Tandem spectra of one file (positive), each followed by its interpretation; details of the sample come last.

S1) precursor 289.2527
69.070 11 C5H9+
81.070 13 C6H9+
95.086 20 C7H11+
109.101 18 C8H13+
123.080 16 C8H11O+
123.117 12 C9H15+
125.096 21 C8H13O+
137.096 21 C9H13O+
271.242 38 C20H31+ (loss of H2O)
289.253 100 C20H33O+ (precursor)
Interpretation: Ion formula C20H33O+; adduct and structure open. RT 8.2 min.

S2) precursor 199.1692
57.070 75 C4H9+
67.055 14 C5H7+
69.070 5 C5H9+
71.086 100 C5H11+
74.097 5
81.070 45 C6H9+
92.965 4
123.117 17 C9H15+ (loss of C3H8O2)
141.127 40 C9H17O+ (loss of C3H6O)
199.169 79 C12H23O2+ (precursor)
Interpretation: Ion formula C12H23O2+; adduct and structure open. Class: Fatty Acyls. RT 8.1 min.

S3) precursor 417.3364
57.070 8 C4H9+
69.070 10 C5H9+
71.086 8 C5H11+
95.086 9 C7H11+
199.148 8 C15H19+
241.159 7
339.305 8
381.316 7 C27H41O+ (loss of 2 H2O)
399.326 34 C27H43O2+ (loss of H2O)
417.336 100 C27H45O3+ (precursor)
Interpretation: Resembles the [M+H-H2O]+ spectrum of cholestan-6-oxo-3,5-diol (LMST01010126) (CC(C)CCCC(C)C1CCC2C3CC(=O)C4(O)CC(O)CCC4(C)C3CCC12C, m/z 401.3414); the precursor differs by +O. Ion formula C27H45O3+. The formula is firmer than the structure. RT 8.1 min.

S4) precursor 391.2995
69.095 4
81.070 17 C6H9+
95.085 8 C7H11+
107.086 9 C8H11+
109.101 4 C8H13+
121.101 10 C9H13+
148.829 4
149.024 5
177.164 100 C13H21+
385.055 4
Interpretation: Tentative composition C28H39O+. Another ion of the same compound would help confirm this. RT 7.7 min.

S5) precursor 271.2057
147.080 9 C10H11O+
155.085 8 C12H11+
169.101 7 C13H13+
187.112 19 C13H15O+ (loss of C6H12)
189.127 20 C13H17O+ (loss of C6H10)
197.132 11 C15H17+ (loss of C4H10O)
201.127 8 C14H17O+ (loss of C5H10)
211.147 18 C16H19+ (loss of C3H8O)
253.195 16 C19H25+ (loss of H2O)
271.206 100 C19H27O+ (precursor)
Interpretation: Ion formula C19H27O+; adduct and structure open. RT 7.7 min.

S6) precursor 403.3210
69.070 8 C5H9+
71.086 8 C5H11+
95.086 12 C7H11+
109.101 8 C8H13+
171.116 7 C13H15+
199.147 13 C15H19+
357.314 8
367.296 11
385.310 41 C26H41O2+ (loss of H2O)
403.319 100 C26H43O3+ (precursor)
Interpretation: Ion formula C26H43O3+; adduct and structure open. RT 7.9 min.
Candidates, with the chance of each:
CCCCCCCCCC=CCCCC=CCCC1C=CC(CCCC(=O)O)OO1 as [M+H-H2O]+: 0.06
CC(C)CCCC(C)C1CCC2C3=C(CCC21C)C1(C)CCC(O)CC1C(=O)O3 as [M+H]+: 0.05
other: 0.89

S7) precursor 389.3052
81.070 8 C6H9+
96.025 7
109.101 8 C8H13+
135.117 11 C10H15+
158.957 7
214.244 8
311.274 10 C23H35+ (loss of C2H6O3)
343.293 11
371.295 19 C25H39O2+ (loss of H2O)
389.304 100 C25H41O3+ (precursor)
Interpretation: Ion formula C25H41O3+; adduct and structure open. RT 7.9 min.
Candidates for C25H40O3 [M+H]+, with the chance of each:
COC(=O)CCC(C)C1CCC2C3CCC4CCCCC4(C)C3C3OC3C12C: 0.20
CC1C(O)CCC2(C)C1CCC1(C)C3CCC4(C(=O)O)CCCC4C3CCC21: 0.06
other: 0.74

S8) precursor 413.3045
123.117 6 C9H15+
135.116 6 C10H15+
201.827 6
275.174 6
313.157 8
329.153 12
367.299 15 C26H39O+ (loss of CH2O2)
371.202 10
395.294 21 C27H39O2+ (loss of H2O)
413.304 100 C27H41O3+ (precursor)
Interpretation: Ion formula C27H41O3+; adduct and structure open. RT 7.6 min.
Candidates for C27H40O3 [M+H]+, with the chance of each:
Delta(1),Delta(7)-dafachronic acid, CC(CCCC(C)C1CCC2C3=CCC4CC(=O)C=CC4(C)C3CCC21C)C(=O)O: 0.05
CC(C)=CC1C2OCC34CCC5C(CC=C6CC(O)CCC65C)C3CC(O2)C4C1C: 0.04
CC(C)C(O)CCC(C)C1CCC2C3C=CC4=CC(=O)C5OC5C4(C)C3CCC12C: 0.04
other: 0.87

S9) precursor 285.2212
123.117 5 C9H15+
147.080 5 C10H11O+
157.102 6
183.118 4
187.146 4
197.132 8 C15H17+ (loss of C5H12O)
225.164 6 C17H21+ (loss of C3H8O)
243.174 5 C17H23O+ (loss of C3H6)
267.210 9 C20H27+ (loss of H2O)
285.221 100 C20H29O+ (precursor)
Interpretation: Ion formula C20H29O+; adduct and structure open. RT 7.8 min.
Candidates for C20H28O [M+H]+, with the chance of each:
CC(C)c1ccc2c(c1)C=CC1C2(C)CCC(O)C1(C)C: 0.07
deoxybuddlejone, CC(C)C1=CC=C2C(=CCC3C(C)(C)CCCC23C)C1=O: 0.04
other: 0.89

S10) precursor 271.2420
95.086 11 C7H11+
107.086 14 C8H11+
109.101 15 C8H13+
121.101 16 C9H13+
123.117 13 C9H15+
159.117 14 C12H15+
173.133 11 C13H17+ (loss of C7H14)
201.164 13 C15H21+ (loss of C5H10)
215.180 28 C16H23+ (loss of C4H8)
271.242 100 C20H31+ (precursor)
Interpretation: Ion formula C20H31+; adduct and structure open. RT 8.2 min.

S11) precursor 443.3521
51.027 5
81.070 8 C6H9+
95.086 29 C7H11+
148.118 8
186.134 8
308.923 8
397.346 100 C28H45O+ (loss of CH2O2)
443.355 14 C29H47O3+ (precursor)
Interpretation: Ion formula C29H47O3+; adduct and structure open. RT 7.9 min.

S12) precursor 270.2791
54.959 1
57.070 19 C4H9+
71.086 22 C5H11+
79.091 1
130.159 4 C8H20N+
158.154 29 C9H20NO+
214.217 3 C13H28NO+ (loss of C4H8)
245.846 1
270.279 100 C17H36NO+ (precursor)
Interpretation: Ion C17H36NO+, likely [M+H]+ of C17H35NO; structure open. RT 7.9 min.
Candidates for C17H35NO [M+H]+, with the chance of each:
N,N-bis(2-ethylhexyl)formamide, CCCCC(CC)CN(C=O)CC(CC)CCCC: 0.28
N,N-dioctylformamide, CCCCCCCCN(C=O)CCCCCCCC: 0.06
N-octylnonanamide, CCCCCCCCNC(=O)CCCCCCCC: 0.04
other: 0.62

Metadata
Source given for the study: environmental samples
MS platform: Q Exactive
Method: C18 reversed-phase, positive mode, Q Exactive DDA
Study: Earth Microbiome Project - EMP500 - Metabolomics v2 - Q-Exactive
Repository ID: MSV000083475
